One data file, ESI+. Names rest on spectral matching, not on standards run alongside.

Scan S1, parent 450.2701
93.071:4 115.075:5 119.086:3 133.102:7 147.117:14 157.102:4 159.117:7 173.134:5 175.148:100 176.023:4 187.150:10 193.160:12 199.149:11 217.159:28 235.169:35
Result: Ion C21H40NO9+, likely [M+NH4]+ of C21H36O9; structure open. Retention 214 s.
Peaks:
115.075 C6H11O2+
133.102 C10H13+
147.117 C11H15+
157.102 C12H13+
159.117 C12H15+
175.148 C13H19+
193.160 C13H21O+
199.149 C15H19+
217.159 C15H21O+
235.169 C15H23O2+

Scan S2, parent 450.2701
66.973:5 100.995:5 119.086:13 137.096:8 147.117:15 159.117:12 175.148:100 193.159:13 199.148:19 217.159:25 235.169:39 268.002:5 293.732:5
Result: Ion C21H40NO9+, likely [M+NH4]+ of C21H36O9; structure open. Retention 215 s.
Peaks:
119.086 C9H11+
137.096 C9H13O+
147.117 C11H15+
159.117 C12H15+
175.148 C13H19+
193.159 C13H21O+
199.148 C15H19+
217.159 C15H21O+
235.169 C15H23O2+

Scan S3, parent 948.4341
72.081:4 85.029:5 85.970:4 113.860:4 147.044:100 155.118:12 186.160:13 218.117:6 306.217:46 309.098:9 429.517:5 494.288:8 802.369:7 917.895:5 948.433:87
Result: No annotation. Retention 218 s.

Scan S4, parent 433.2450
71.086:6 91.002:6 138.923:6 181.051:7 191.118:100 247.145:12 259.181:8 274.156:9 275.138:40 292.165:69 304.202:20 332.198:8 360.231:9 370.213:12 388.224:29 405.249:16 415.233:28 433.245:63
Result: Ion C22H33N4O5+, likely [M+H]+ of C22H32N4O5; structure open. Likely class: Polypeptides. Retention 221 s.
Structure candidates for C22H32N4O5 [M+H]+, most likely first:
CCC(C)C1NC(=O)C(N)Cc2cc(ccc2OC)C=CNC(=O)C(C(C)O)NC1=O (in silico), p=0.12
none of these, p=0.88
Peaks:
71.086 C5H11+
191.118 C11H15N2O+
247.145 C14H19N2O2+
259.181 C16H23N2O+
274.156 C15H20N3O2+
275.138 C15H19N2O3+
292.165 C15H22N3O3+
304.202 C17H26N3O2+
332.198 C18H26N3O3+
370.213 C21H28N3O3+ loss of CH5NO2
388.224 C21H30N3O4+ loss of CH3NO
405.249 C21H33N4O4+ loss of CO
415.233 C22H31N4O4+ loss of H2O
433.245 C22H33N4O5+ precursor

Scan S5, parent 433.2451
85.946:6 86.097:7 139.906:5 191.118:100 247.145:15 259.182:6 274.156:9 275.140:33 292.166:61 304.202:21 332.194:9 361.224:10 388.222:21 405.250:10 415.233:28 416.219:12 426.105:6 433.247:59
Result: Ion C22H33N4O5+, likely [M+H]+ of C22H32N4O5; structure open. Likely class: Polypeptides. Retention 221 s.
Structure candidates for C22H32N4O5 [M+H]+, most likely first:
CCC(C)C1NC(=O)C(N)Cc2cc(ccc2OC)C=CNC(=O)C(C(C)O)NC1=O (in silico), p=0.12
none of these, p=0.88
Peaks:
86.097 C5H12N+
191.118 C11H15N2O+
247.145 C14H19N2O2+
274.156 C15H20N3O2+
275.140 C15H19N2O3+
292.166 C15H22N3O3+
304.202 C17H26N3O2+
361.224 C19H29N4O3+ loss of C3H4O2
388.222 C21H30N3O4+ loss of CH3NO
405.250 C21H33N4O4+ loss of CO
415.233 C22H31N4O4+ loss of H2O
416.219 C22H30N3O5+ loss of NH3
433.247 C22H33N4O5+ precursor

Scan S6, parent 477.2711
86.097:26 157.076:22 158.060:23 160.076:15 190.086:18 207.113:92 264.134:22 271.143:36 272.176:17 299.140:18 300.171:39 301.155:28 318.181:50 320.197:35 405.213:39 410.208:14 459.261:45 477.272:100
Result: Ion C24H37N4O6+, likely [M+H]+ of C24H36N4O6; structure open. Retention 222 s.
Peaks:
86.097 C5H12N+
157.076 C10H9N2+
158.060 C10H8NO+
160.076 C10H10NO+
190.086 C11H12NO2+
207.113 C11H15N2O2+
264.134 C13H18N3O3+
271.143 C16H19N2O2+
272.176 C16H22N3O+
299.140 C17H19N2O3+
300.171 C17H22N3O2+
301.155 C17H21N2O3+
318.181 C17H24N3O3+
320.197 C17H26N3O3+
405.213 C20H29N4O5+ loss of C4H8O
410.208 C23H28N3O4+ loss of CH9NO2
459.261 C24H35N4O5+ loss of H2O
477.272 C24H37N4O6+ precursor

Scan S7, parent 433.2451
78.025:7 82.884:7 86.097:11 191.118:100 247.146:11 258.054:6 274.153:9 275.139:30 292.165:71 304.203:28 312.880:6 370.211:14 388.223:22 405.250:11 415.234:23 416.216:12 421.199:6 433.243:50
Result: Ion C22H33N4O5+, likely [M+H]+ of C22H32N4O5; structure open. Likely class: Polypeptides. Retention 222 s.
Structure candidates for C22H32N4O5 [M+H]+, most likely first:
CCC(C)C1NC(=O)C(N)Cc2cc(ccc2OC)C=CNC(=O)C(C(C)O)NC1=O (in silico), p=0.12
none of these, p=0.88
Peaks:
86.097 C5H12N+
191.118 C11H15N2O+
247.146 C14H19N2O2+
275.139 C15H19N2O3+
292.165 C15H22N3O3+
304.203 C17H26N3O2+
388.223 C21H30N3O4+ loss of CH3NO
405.250 C21H33N4O4+ loss of CO
415.234 C22H31N4O4+ loss of H2O
416.216 C22H30N3O5+ loss of NH3
433.243 C22H33N4O5+ precursor

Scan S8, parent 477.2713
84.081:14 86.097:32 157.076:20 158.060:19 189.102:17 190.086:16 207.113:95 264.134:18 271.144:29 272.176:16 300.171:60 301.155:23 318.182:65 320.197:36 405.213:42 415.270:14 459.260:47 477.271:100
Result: Ion C24H37N4O6+, likely [M+H]+ of C24H36N4O6; structure open. Retention 222 s.
Peaks:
84.081 C5H10N+
86.097 C5H12N+
157.076 C10H9N2+
158.060 C10H8NO+
189.102 C11H13N2O+
190.086 C11H12NO2+
207.113 C11H15N2O2+
264.134 C13H18N3O3+
271.144 C16H19N2O2+
272.176 C16H22N3O+
300.171 C17H22N3O2+
301.155 C17H21N2O3+
318.182 C17H24N3O3+
320.197 C17H26N3O3+
405.213 C20H29N4O5+ loss of C4H8O
415.270 C23H35N4O3+ loss of CH2O3
459.260 C24H35N4O5+ loss of H2O
477.271 C24H37N4O6+ precursor

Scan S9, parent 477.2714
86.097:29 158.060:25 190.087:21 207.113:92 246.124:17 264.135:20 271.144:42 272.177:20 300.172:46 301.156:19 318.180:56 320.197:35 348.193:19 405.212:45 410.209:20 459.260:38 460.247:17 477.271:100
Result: Ion C24H37N4O6+, likely [M+H]+ of C24H36N4O6; structure open. Retention 223 s.
Peaks:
86.097 C5H12N+
158.060 C10H8NO+
190.087 C11H12NO2+
207.113 C11H15N2O2+
246.124 C13H16N3O2+
264.135 C13H18N3O3+
271.144 C16H19N2O2+
272.177 C16H22N3O+
300.172 C17H22N3O2+
301.156 C17H21N2O3+
318.180 C17H24N3O3+
320.197 C17H26N3O3+
348.193 C18H26N3O4+
405.212 C20H29N4O5+ loss of C4H8O
410.209 C23H28N3O4+ loss of CH9NO2
459.260 C24H35N4O5+ loss of H2O
460.247 C24H34N3O6+ loss of NH3
477.271 C24H37N4O6+ precursor

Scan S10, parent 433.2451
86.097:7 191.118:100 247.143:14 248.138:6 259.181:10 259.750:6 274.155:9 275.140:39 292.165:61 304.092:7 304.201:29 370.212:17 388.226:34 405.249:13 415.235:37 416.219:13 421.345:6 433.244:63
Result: Ion C22H33N4O5+, likely [M+H]+ of C22H32N4O5; structure open. Likely class: Polypeptides. Retention 223 s.
Structure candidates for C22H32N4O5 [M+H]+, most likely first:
CCC(C)C1NC(=O)C(N)Cc2cc(ccc2OC)C=CNC(=O)C(C(C)O)NC1=O (in silico), p=0.12
none of these, p=0.88
Peaks:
86.097 C5H12N+
191.118 C11H15N2O+
247.143 C14H19N2O2+
248.138 C13H18N3O2+
259.181 C16H23N2O+
274.155 C15H20N3O2+
275.140 C15H19N2O3+
292.165 C15H22N3O3+
304.201 C17H26N3O2+
370.212 C21H28N3O3+ loss of CH5NO2
405.249 C21H33N4O4+ loss of CO
415.235 C22H31N4O4+ loss of H2O
416.219 C22H30N3O5+ loss of NH3
433.244 C22H33N4O5+ precursor

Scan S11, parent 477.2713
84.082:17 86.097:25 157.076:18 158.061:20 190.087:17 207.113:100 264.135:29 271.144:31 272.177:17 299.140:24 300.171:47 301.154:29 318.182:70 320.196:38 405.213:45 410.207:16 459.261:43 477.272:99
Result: Ion C24H37N4O6+, likely [M+H]+ of C24H36N4O6; structure open. Retention 224 s.
Peaks:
84.082 C5H10N+
86.097 C5H12N+
157.076 C10H9N2+
158.061 C10H8NO+
190.087 C11H12NO2+
207.113 C11H15N2O2+
264.135 C13H18N3O3+
271.144 C16H19N2O2+
272.177 C16H22N3O+
299.140 C17H19N2O3+
300.171 C17H22N3O2+
301.154 C17H21N2O3+
318.182 C17H24N3O3+
320.196 C17H26N3O3+
405.213 C20H29N4O5+ loss of C4H8O
410.207 C23H28N3O4+ loss of CH9NO2
459.261 C24H35N4O5+ loss of H2O
477.272 C24H37N4O6+ precursor

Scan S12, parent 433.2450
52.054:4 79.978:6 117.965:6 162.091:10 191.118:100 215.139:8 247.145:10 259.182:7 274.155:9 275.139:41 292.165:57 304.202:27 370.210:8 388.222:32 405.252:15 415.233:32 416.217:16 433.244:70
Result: Ion C22H33N4O5+, likely [M+H]+ of C22H32N4O5; structure open. Likely class: Polypeptides. Retention 224 s.
Structure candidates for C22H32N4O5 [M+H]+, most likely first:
CCC(C)C1NC(=O)C(N)Cc2cc(ccc2OC)C=CNC(=O)C(C(C)O)NC1=O (in silico), p=0.12
none of these, p=0.88
Peaks:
162.091 C10H12NO+
191.118 C11H15N2O+
215.139 C10H19N2O3+
247.145 C14H19N2O2+
259.182 C16H23N2O+
274.155 C15H20N3O2+
275.139 C15H19N2O3+
292.165 C15H22N3O3+
304.202 C17H26N3O2+
388.222 C21H30N3O4+ loss of CH3NO
405.252 C21H33N4O4+ loss of CO
415.233 C22H31N4O4+ loss of H2O
416.217 C22H30N3O5+ loss of NH3
433.244 C22H33N4O5+ precursor

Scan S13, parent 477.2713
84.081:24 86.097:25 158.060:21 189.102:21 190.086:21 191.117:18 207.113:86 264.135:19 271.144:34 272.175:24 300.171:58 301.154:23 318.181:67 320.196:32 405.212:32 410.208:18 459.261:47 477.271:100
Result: Ion C24H37N4O6+, likely [M+H]+ of C24H36N4O6; structure open. Retention 224 s.
Peaks:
84.081 C5H10N+
86.097 C5H12N+
158.060 C10H8NO+
189.102 C11H13N2O+
190.086 C11H12NO2+
207.113 C11H15N2O2+
264.135 C13H18N3O3+
271.144 C16H19N2O2+
272.175 C16H22N3O+
300.171 C17H22N3O2+
301.154 C17H21N2O3+
318.181 C17H24N3O3+
320.196 C17H26N3O3+
405.212 C20H29N4O5+ loss of C4H8O
410.208 C23H28N3O4+ loss of CH9NO2
459.261 C24H35N4O5+ loss of H2O
477.271 C24H37N4O6+ precursor

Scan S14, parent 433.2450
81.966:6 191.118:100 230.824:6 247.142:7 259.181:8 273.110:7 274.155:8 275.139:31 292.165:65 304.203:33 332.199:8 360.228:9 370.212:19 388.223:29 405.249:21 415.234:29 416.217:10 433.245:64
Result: Ion C22H33N4O5+, likely [M+H]+ of C22H32N4O5; structure open. Likely class: Polypeptides. Retention 225 s.
Structure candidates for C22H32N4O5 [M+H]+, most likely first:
CCC(C)C1NC(=O)C(N)Cc2cc(ccc2OC)C=CNC(=O)C(C(C)O)NC1=O (in silico), p=0.12
none of these, p=0.88
Peaks:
191.118 C11H15N2O+
259.181 C16H23N2O+
274.155 C15H20N3O2+
275.139 C15H19N2O3+
292.165 C15H22N3O3+
304.203 C17H26N3O2+
360.228 C20H30N3O3+ loss of C2H3NO2
370.212 C21H28N3O3+ loss of CH5NO2
388.223 C21H30N3O4+ loss of CH3NO
405.249 C21H33N4O4+ loss of CO
415.234 C22H31N4O4+ loss of H2O
416.217 C22H30N3O5+ loss of NH3
433.245 C22H33N4O5+ precursor

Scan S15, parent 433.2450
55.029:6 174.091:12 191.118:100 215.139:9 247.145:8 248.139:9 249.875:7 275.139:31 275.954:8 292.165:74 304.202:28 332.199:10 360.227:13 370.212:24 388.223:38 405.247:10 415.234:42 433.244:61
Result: Ion C22H33N4O5+, likely [M+H]+ of C22H32N4O5; structure open. Likely class: Polypeptides. Retention 226 s.
Structure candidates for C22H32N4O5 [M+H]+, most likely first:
CCC(C)C1NC(=O)C(N)Cc2cc(ccc2OC)C=CNC(=O)C(C(C)O)NC1=O (in silico), p=0.12
none of these, p=0.88
Peaks:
55.029 C2H3N2+
174.091 C11H12NO+
191.118 C11H15N2O+
215.139 C10H19N2O3+
247.145 C14H19N2O2+
248.139 C13H18N3O2+
275.139 C15H19N2O3+
292.165 C15H22N3O3+
304.202 C17H26N3O2+
360.227 C20H30N3O3+ loss of C2H3NO2
370.212 C21H28N3O3+ loss of CH5NO2
388.223 C21H30N3O4+ loss of CH3NO
415.234 C22H31N4O4+ loss of H2O
433.244 C22H33N4O5+ precursor

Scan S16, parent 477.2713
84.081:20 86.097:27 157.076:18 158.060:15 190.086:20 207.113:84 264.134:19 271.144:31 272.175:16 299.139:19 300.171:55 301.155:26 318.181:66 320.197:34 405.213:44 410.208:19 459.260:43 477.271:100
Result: Ion C24H37N4O6+, likely [M+H]+ of C24H36N4O6; structure open. Retention 228 s.
Peaks:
84.081 C5H10N+
86.097 C5H12N+
157.076 C10H9N2+
158.060 C10H8NO+
190.086 C11H12NO2+
207.113 C11H15N2O2+
264.134 C13H18N3O3+
271.144 C16H19N2O2+
272.175 C16H22N3O+
299.139 C17H19N2O3+
300.171 C17H22N3O2+
301.155 C17H21N2O3+
318.181 C17H24N3O3+
320.197 C17H26N3O3+
405.213 C20H29N4O5+ loss of C4H8O
410.208 C23H28N3O4+ loss of CH9NO2
459.260 C24H35N4O5+ loss of H2O
477.271 C24H37N4O6+ precursor

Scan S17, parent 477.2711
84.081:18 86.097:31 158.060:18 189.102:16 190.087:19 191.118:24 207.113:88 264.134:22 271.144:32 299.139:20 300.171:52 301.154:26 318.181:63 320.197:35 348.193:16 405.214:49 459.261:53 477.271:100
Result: Ion C24H37N4O6+, likely [M+H]+ of C24H36N4O6; structure open. Retention 229 s.
Peaks:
84.081 C5H10N+
86.097 C5H12N+
158.060 C10H8NO+
189.102 C11H13N2O+
190.087 C11H12NO2+
191.118 C11H15N2O+
207.113 C11H15N2O2+
264.134 C13H18N3O3+
271.144 C16H19N2O2+
299.139 C17H19N2O3+
300.171 C17H22N3O2+
301.154 C17H21N2O3+
318.181 C17H24N3O3+
320.197 C17H26N3O3+
348.193 C18H26N3O4+
405.214 C20H29N4O5+ loss of C4H8O
459.261 C24H35N4O5+ loss of H2O
477.271 C24H37N4O6+ precursor

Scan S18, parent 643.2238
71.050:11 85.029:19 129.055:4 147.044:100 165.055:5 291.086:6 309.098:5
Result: Best formula C29H38O16 as [M+H]+; not identified further. Retention 236 s.
Peaks:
71.050 C4H7O+
85.029 C4H5O2+
147.044 C9H7O2+
165.055 C9H9O3+
291.086 C15H15O6+
309.098 C15H17O7+

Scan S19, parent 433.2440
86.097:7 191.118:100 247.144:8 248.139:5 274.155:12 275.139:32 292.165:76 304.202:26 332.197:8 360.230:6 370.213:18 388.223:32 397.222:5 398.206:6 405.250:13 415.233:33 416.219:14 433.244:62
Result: Ion C22H33N4O5+, likely [M+H]+ of C22H32N4O5; structure open. Likely class: Polypeptides. Retention 237 s.
Structure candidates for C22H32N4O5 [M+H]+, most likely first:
CCC(C)C1NC(=O)C(N)Cc2cc(ccc2OC)C=CNC(=O)C(C(C)O)NC1=O (in silico), p=0.12
none of these, p=0.88
Peaks:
86.097 C5H12N+
191.118 C11H15N2O+
247.144 C14H19N2O2+
248.139 C13H18N3O2+
274.155 C15H20N3O2+
275.139 C15H19N2O3+
292.165 C15H22N3O3+
304.202 C17H26N3O2+
332.197 C18H26N3O3+
370.213 C21H28N3O3+ loss of CH5NO2
388.223 C21H30N3O4+ loss of CH3NO
397.222 C22H29N4O3+ loss of 2 H2O
398.206 C22H28N3O4+ loss of H2O + NH3
405.250 C21H33N4O4+ loss of CO
415.233 C22H31N4O4+ loss of H2O
416.219 C22H30N3O5+ loss of NH3
433.244 C22H33N4O5+ precursor

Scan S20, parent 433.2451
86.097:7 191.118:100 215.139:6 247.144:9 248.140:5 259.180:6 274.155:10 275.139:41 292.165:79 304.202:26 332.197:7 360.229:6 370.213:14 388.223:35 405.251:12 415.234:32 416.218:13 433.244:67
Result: Ion C22H33N4O5+, likely [M+H]+ of C22H32N4O5; structure open. Likely class: Polypeptides. Retention 239 s.
Structure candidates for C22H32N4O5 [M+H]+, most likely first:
CCC(C)C1NC(=O)C(N)Cc2cc(ccc2OC)C=CNC(=O)C(C(C)O)NC1=O (in silico), p=0.12
none of these, p=0.88
Peaks:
86.097 C5H12N+
191.118 C11H15N2O+
215.139 C10H19N2O3+
247.144 C14H19N2O2+
248.140 C13H18N3O2+
259.180 C16H23N2O+
274.155 C15H20N3O2+
275.139 C15H19N2O3+
292.165 C15H22N3O3+
304.202 C17H26N3O2+
332.197 C18H26N3O3+
360.229 C20H30N3O3+ loss of C2H3NO2
370.213 C21H28N3O3+ loss of CH5NO2
388.223 C21H30N3O4+ loss of CH3NO
405.251 C21H33N4O4+ loss of CO
415.234 C22H31N4O4+ loss of H2O
416.218 C22H30N3O5+ loss of NH3
433.244 C22H33N4O5+ precursor

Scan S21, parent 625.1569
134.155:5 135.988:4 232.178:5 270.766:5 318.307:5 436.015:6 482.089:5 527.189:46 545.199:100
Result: Unknown. Retention 242 s.

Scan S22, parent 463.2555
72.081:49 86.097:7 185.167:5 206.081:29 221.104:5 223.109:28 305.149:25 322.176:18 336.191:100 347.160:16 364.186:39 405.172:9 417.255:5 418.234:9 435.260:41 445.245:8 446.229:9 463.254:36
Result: Ion C23H35N4O6+, likely [M+H]+ of C23H34N4O6; structure open. Likely class: Carboxylic acids and derivatives. Retention 244 s.
Peaks:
72.081 C4H10N+
86.097 C5H12N+
206.081 C11H12NO3+
221.104 C10H13N4O2+
223.109 C11H15N2O3+
305.149 C16H21N2O4+
322.176 C16H24N3O4+
336.191 C17H26N3O4+
347.160 C18H23N2O5+
364.186 C18H26N3O5+ loss of C5H9NO
418.234 C22H32N3O5+ loss of CH3NO
435.260 C22H35N4O5+ loss of CO
445.245 C23H33N4O5+ loss of H2O
446.229 C23H32N3O6+ loss of NH3
463.254 C23H35N4O6+ precursor

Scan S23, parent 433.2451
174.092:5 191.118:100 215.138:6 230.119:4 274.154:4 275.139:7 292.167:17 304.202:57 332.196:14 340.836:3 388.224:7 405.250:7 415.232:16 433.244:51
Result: Ion C22H33N4O5+, likely [M+H]+ of C22H32N4O5; structure open. Likely class: Polypeptides. Retention 244 s.
Structure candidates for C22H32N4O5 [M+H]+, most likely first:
CCC(C)C1NC(=O)C(N)Cc2cc(ccc2OC)C=CNC(=O)C(C(C)O)NC1=O (in silico), p=0.12
none of these, p=0.88
Peaks:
174.092 C11H12NO+
191.118 C11H15N2O+
215.138 C10H19N2O3+
274.154 C15H20N3O2+
275.139 C15H19N2O3+
292.167 C15H22N3O3+
304.202 C17H26N3O2+
332.196 C18H26N3O3+
388.224 C21H30N3O4+ loss of CH3NO
405.250 C21H33N4O4+ loss of CO
415.232 C22H31N4O4+ loss of H2O
433.244 C22H33N4O5+ precursor

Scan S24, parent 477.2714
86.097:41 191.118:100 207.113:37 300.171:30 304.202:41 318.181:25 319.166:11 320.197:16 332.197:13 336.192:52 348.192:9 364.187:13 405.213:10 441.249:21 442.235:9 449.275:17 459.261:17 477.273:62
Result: Ion C24H37N4O6+, likely [M+H]+ of C24H36N4O6; structure open. Retention 246 s.
Peaks:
86.097 C5H12N+
191.118 C11H15N2O+
207.113 C11H15N2O2+
300.171 C17H22N3O2+
304.202 C17H26N3O2+
318.181 C17H24N3O3+
319.166 C17H23N2O4+
320.197 C17H26N3O3+
332.197 C18H26N3O3+
336.192 C17H26N3O4+
348.192 C18H26N3O4+
364.187 C18H26N3O5+
405.213 C20H29N4O5+ loss of C4H8O
441.249 C24H33N4O4+ loss of 2 H2O
442.235 C24H32N3O5+ loss of H2O + NH3
449.275 C23H37N4O5+ loss of CO
459.261 C24H35N4O5+ loss of H2O
477.273 C24H37N4O6+ precursor

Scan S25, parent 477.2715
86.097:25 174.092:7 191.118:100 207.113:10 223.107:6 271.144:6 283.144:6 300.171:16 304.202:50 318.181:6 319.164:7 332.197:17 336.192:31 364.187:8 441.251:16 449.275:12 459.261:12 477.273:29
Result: Ion C24H37N4O6+, likely [M+H]+ of C24H36N4O6; structure open. Retention 247 s.
Peaks:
86.097 C5H12N+
174.092 C11H12NO+
191.118 C11H15N2O+
207.113 C11H15N2O2+
223.107 C11H15N2O3+
271.144 C16H19N2O2+
283.144 C17H19N2O2+
300.171 C17H22N3O2+
304.202 C17H26N3O2+
318.181 C17H24N3O3+
319.164 C17H23N2O4+
332.197 C18H26N3O3+
336.192 C17H26N3O4+
364.187 C18H26N3O5+
441.251 C24H33N4O4+ loss of 2 H2O
449.275 C23H37N4O5+ loss of CO
459.261 C24H35N4O5+ loss of H2O
477.273 C24H37N4O6+ precursor

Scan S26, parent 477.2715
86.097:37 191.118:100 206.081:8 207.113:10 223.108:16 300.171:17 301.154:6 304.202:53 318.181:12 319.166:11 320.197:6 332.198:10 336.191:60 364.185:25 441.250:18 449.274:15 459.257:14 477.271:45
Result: Ion C24H37N4O6+, likely [M+H]+ of C24H36N4O6; structure open. Retention 247 s.
Peaks:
86.097 C5H12N+
191.118 C11H15N2O+
206.081 C11H12NO3+
207.113 C11H15N2O2+
223.108 C11H15N2O3+
300.171 C17H22N3O2+
301.154 C17H21N2O3+
304.202 C17H26N3O2+
318.181 C17H24N3O3+
319.166 C17H23N2O4+
320.197 C17H26N3O3+
332.198 C18H26N3O3+
336.191 C17H26N3O4+
364.185 C18H26N3O5+
441.250 C24H33N4O4+ loss of 2 H2O
477.271 C24H37N4O6+ precursor

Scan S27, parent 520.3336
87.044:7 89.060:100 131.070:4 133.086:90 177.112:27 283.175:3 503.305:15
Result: Level 2: undecaethylene glycol | C22H46O12 | [M+NH4]+ | OCCOCCOCCOCCOCCOCCOCCOCCOCCOCCOCCO. Compound class: Organic oxygen compounds > Organooxygen compounds. Retention 248 s.
Peaks:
87.044 C4H7O2+
89.060 C4H9O2+ (piece *CCOCCO)
131.070 C6H11O3+
133.086 C6H13O3+ (piece *CCOCCOCCO)
177.112 C8H17O4+ (piece *CCOCCOCCOCCO)
503.305 C22H47O12+ loss of NH3

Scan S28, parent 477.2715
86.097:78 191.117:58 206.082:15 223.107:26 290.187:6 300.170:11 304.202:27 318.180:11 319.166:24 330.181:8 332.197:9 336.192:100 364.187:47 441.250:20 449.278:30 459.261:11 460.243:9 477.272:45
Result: Ion C24H37N4O6+, likely [M+H]+ of C24H36N4O6; structure open. Retention 248 s.
Peaks:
86.097 C5H12N+
191.117 C11H15N2O+
206.082 C11H12NO3+
223.107 C11H15N2O3+
290.187 C16H24N3O2+
300.170 C17H22N3O2+
304.202 C17H26N3O2+
318.180 C17H24N3O3+
319.166 C17H23N2O4+
330.181 C18H24N3O3+
332.197 C18H26N3O3+
336.192 C17H26N3O4+
364.187 C18H26N3O5+
441.250 C24H33N4O4+ loss of 2 H2O
449.278 C23H37N4O5+ loss of CO
459.261 C24H35N4O5+ loss of H2O
460.243 C24H34N3O6+ loss of NH3
477.272 C24H37N4O6+ precursor

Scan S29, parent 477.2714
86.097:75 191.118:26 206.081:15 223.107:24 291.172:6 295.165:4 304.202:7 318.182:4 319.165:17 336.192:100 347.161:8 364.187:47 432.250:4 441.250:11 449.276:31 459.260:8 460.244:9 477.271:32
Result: Ion C24H37N4O6+, likely [M+H]+ of C24H36N4O6; structure open. Retention 249 s.
Peaks:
86.097 C5H12N+
191.118 C11H15N2O+
206.081 C11H12NO3+
223.107 C11H15N2O3+
291.172 C16H23N2O3+
295.165 C15H23N2O4+
304.202 C17H26N3O2+
319.165 C17H23N2O4+
336.192 C17H26N3O4+
347.161 C18H23N2O5+
364.187 C18H26N3O5+
432.250 C23H34N3O5+ loss of CH3NO
441.250 C24H33N4O4+ loss of 2 H2O
449.276 C23H37N4O5+ loss of CO
459.260 C24H35N4O5+ loss of H2O
460.244 C24H34N3O6+ loss of NH3
477.271 C24H37N4O6+ precursor

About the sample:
Source: Selaginella kraussiana
Acquired on: Orbitrap Fusion
Setting: botanical garden, adult live plants
Material: leaf
Project: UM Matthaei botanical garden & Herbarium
